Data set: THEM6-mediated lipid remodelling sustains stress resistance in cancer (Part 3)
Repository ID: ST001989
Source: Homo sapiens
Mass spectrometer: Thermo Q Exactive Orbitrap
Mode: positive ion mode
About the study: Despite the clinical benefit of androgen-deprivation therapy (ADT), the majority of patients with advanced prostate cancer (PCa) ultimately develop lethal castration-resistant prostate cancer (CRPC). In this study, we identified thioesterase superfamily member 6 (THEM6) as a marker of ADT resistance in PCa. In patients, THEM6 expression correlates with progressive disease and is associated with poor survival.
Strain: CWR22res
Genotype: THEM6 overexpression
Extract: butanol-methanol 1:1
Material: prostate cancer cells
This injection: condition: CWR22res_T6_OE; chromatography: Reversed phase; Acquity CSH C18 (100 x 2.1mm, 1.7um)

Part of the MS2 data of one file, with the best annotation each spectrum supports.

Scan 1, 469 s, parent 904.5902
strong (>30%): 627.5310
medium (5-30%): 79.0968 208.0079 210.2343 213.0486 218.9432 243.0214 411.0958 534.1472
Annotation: PI 38:4, C47H83O13P, [M+NH4]+; phosphatidylinositol by its class-specific fragments.
Peak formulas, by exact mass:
- m/z 208.0079 C5H6NO8+
- m/z 627.5310 C41H71O4+

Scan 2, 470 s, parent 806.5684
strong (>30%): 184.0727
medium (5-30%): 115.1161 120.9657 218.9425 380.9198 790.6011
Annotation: phosphatidylcholine; PC 38:6; C46H80NO8P; [M+H]+.
Peak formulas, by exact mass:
- m/z 184.0727 C5H15NO4P+

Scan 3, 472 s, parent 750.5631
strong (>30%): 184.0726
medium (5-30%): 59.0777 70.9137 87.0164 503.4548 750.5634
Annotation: Ion formula C40H81NO9P+; adduct and structure open. Estimated probability 0.92.
Candidates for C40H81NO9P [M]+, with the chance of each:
- CCCCCCCCCCCCCCCC(=O)OC(C(=O)CCCCCCCCCCCCCCC)C(COP(=O)(O)OCC[N+](C)(C)C)OO, p=0.21
- not listed, p=0.79
Peak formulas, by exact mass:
- m/z 184.0726 C5H15NO4P+
- m/z 750.5634 precursor
